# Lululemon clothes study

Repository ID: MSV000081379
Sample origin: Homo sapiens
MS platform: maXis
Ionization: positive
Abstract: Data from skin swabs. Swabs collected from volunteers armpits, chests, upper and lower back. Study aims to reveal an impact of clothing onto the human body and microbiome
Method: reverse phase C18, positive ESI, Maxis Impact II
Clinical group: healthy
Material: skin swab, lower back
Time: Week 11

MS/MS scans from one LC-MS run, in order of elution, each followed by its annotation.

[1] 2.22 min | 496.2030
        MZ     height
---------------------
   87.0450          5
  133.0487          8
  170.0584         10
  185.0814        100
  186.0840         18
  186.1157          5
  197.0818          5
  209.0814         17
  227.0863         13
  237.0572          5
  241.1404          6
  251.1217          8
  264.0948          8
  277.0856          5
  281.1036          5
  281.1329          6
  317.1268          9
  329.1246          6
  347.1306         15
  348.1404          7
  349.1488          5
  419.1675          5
Likely formula C20H30O13 ([M+NH4]+, ion C20H34NO13+). Estimated probability 0.90.
Peaks:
  349.1488 C15H25O9+ loss of C5H9NO4
  347.1306 C15H23O9+ loss of C5H11NO4
  329.1246 C15H21O8+ loss of C5H13NO5
  227.0863 C18H11+
  209.0814 C11H13O4+
  197.0818 C10H13O4+
  185.0814 C9H13O4+
  170.0584 C11H8NO+
  133.0487 C5H9O4+
  87.0450 C4H7O2+

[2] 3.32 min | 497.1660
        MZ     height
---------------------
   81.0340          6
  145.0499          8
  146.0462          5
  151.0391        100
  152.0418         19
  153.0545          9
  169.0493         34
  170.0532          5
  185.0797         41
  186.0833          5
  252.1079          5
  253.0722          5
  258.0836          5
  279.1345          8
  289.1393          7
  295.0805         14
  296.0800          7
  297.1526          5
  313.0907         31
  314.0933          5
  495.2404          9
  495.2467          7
Likely formula C23H28O12 ([M+H]+, ion C23H29O12+). Estimated probability 0.95.
Candidates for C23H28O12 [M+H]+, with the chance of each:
  COc1cc(C(=O)OCC2OC(Oc3cc(OC)c(OC)c(OC)c3)C(O)C(O)C2O)ccc1O 0.44
  none of these 0.56
Peaks:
  313.0907 C14H17O8+ loss of C9H12O4
  295.0805 C14H15O7+
  253.0722 C12H13O6+
  185.0797 C9H13O4+
  169.0493 C8H9O4+
  153.0545 C8H9O3+
  151.0391 C8H7O3+
  145.0499 C6H9O4+
  81.0340 C5H5O+

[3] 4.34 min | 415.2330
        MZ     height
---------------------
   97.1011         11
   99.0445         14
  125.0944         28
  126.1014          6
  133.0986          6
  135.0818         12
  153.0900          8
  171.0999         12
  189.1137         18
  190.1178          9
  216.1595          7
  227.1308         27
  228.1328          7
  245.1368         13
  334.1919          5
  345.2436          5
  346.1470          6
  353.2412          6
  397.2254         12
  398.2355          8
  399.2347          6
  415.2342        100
Ion formula C21H35O8+; adduct and structure open. May be an in-source fragment. Estimated probability 0.93.
Peaks:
  415.2342 C21H35O8+ (precursor)
  397.2254 C21H33O7+ loss of H2O
  245.1368 C12H21O5+ loss of C9H14O3
  189.1137 C9H17O4+
  171.0999 C9H15O3+
  153.0900 C9H13O2+
  135.0818 C9H11O+
  125.0944 C8H13O+
  99.0445 C5H7O2+
  97.1011 C7H13+

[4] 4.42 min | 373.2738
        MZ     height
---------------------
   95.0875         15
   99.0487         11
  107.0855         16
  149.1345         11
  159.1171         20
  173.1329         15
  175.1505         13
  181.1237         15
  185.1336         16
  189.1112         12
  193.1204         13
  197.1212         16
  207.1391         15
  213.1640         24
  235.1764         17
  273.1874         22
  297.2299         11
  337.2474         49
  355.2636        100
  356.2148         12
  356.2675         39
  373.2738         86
Ion formula C24H37O3+; adduct and structure open. Estimated probability 0.99.
Peaks:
  373.2738 C24H37O3+ (precursor)
  355.2636 C24H35O2+ loss of H2O
  273.1874 C18H25O2+ loss of C6H12O
  213.1640 C16H21+ loss of C8H16O3
  207.1391 C13H19O2+ loss of C11H18O
  193.1204 C12H17O2+ loss of C12H20O
  185.1336 C14H17+ loss of C10H20O3
  181.1237 C11H17O2+ loss of C13H20O
  173.1329 C13H17+
  159.1171 C12H15+
  149.1345 C11H17+
  107.0855 C8H11+

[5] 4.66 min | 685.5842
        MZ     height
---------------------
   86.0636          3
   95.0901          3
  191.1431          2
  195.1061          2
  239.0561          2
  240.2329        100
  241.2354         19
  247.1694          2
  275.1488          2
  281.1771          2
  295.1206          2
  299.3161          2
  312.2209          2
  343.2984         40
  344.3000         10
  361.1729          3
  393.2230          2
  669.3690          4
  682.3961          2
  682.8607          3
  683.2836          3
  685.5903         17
Ion formula C38H77N4O6+; adduct and structure open. Estimated probability 0.97.
Candidates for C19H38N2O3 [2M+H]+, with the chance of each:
  Lauramidopropyl betaine, CCCCCCCCCCCC(=O)NCCC[N+](C)(C)CC(=O)[O-] 0.30
  none of these 0.70
Peaks:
  685.5903 C38H77N4O6+ (precursor)
  240.2329 C15H30NO+

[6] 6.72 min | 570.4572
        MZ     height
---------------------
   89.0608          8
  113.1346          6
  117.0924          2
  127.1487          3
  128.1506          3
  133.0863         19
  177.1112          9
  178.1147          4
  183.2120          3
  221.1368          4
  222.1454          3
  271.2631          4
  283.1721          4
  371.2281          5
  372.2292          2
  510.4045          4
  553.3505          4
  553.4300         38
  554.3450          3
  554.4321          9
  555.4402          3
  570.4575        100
Likely formula C29H60O9 ([M+NH4]+, ion C29H64NO9+). Estimated probability 0.92.
Candidates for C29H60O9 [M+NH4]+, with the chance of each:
  CCCCCCCCCCCCCOCCOCCOCCOCCOCCOCCOCCOCCO 0.33
  CC(C)CCCCCCCCCCOCCOCCOCCOCCOCCOCCOCCOCCO 0.07
  none of these 0.60
Peaks:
  570.4575 C29H64NO9+ (precursor)
  553.4300 C29H61O9+ loss of NH3
  510.4045 C26H56NO8+ loss of C3H8O
  371.2281 C16H35O9+ loss of C13H29N
  271.2631 C17H35O2+
  221.1368 C10H21O5+
  183.2120 C13H27+
  177.1112 C8H17O4+
  133.0863 C6H13O3+
  127.1487 C9H19+
  117.0924 C6H13O2+
  89.0608 C4H9O2+
